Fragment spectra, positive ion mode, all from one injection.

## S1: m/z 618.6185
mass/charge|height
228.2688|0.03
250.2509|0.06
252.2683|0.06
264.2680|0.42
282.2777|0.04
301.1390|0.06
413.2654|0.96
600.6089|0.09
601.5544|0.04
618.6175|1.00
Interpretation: [M+H-H2O]+ of Cer 18:1;O2/23:0, C41H81NO3 (rule-based lipid annotation). Retention time: 8.8 min.
Peaks:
- m/z 250.2509 C17H32N+
- m/z 252.2683 C17H34N+
- m/z 264.2680 C18H34N+
- m/z 282.2777 C18H36NO+
- m/z 600.6089 C41H78NO+
- m/z 618.6175 C41H80NO2+ (precursor)

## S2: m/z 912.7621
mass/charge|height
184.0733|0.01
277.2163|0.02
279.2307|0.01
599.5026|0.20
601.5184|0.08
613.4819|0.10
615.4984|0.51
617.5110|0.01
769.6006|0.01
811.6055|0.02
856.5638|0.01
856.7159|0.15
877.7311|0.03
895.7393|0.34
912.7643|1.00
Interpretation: The ion is C57H102NO7+. Retention time: 9.2 min.
Peaks:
- m/z 599.5026 C39H67O4+
- m/z 601.5184 C39H69O4+
- m/z 613.4819 C39H65O5+
- m/z 615.4984 C39H67O5+
- m/z 877.7311 C57H97O6+
- m/z 895.7393 C57H99O7+
- m/z 912.7643 C57H102NO7+ (precursor)

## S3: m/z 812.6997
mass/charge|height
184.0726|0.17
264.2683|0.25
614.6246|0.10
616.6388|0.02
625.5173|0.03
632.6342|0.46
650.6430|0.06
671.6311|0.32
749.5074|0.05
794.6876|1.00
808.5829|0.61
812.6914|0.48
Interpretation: Likely formula C48H93NO8 ([M+H]+, ion C48H94NO8+). Retention time: 8.5 min.
Peaks:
- m/z 184.0726 C9H12O4+•
- m/z 264.2683 C18H34N+
- m/z 614.6246 C42H80NO+
- m/z 632.6342 C42H82NO2+
- m/z 650.6430 C42H84NO3+
- m/z 671.6311 C45H83O3+
- m/z 794.6876 C48H92NO7+
- m/z 812.6914 C48H94NO8+ (precursor)

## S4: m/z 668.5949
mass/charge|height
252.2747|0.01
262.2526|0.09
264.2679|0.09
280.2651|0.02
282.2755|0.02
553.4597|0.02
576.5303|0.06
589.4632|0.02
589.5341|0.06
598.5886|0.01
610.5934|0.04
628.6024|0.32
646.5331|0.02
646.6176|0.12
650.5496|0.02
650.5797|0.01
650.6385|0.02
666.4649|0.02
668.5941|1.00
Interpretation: Likely formula C42H79NO3 ([M+Na]+, ion C42H79NNaO3+). Retention time: 8.2 min.
Peaks:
- m/z 262.2526 C18H32N+
- m/z 280.2651 C18H34NO+
- m/z 553.4597 C35H62NaO3+
- m/z 576.5303 C35H71NNaO3+
- m/z 668.5941 C42H79NNaO3+ (precursor)

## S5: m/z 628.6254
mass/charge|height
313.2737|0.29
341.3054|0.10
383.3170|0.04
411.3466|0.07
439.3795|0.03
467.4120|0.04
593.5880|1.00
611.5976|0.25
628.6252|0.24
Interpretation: Likely formula C39H78O4 ([M+NH4]+, ion C39H82NO4+). Retention time: 9.4 min.
Peaks:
- m/z 313.2737 C19H37O3+
- m/z 341.3054 C21H41O3+
- m/z 593.5880 C39H77O3+
- m/z 611.5976 C39H79O4+
- m/z 628.6252 C39H82NO4+ (precursor)

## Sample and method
Species: Mus musculus
Time: 10 months
Material: plasma
Treatment: maternal Mediterranean diet plus BPA
Title: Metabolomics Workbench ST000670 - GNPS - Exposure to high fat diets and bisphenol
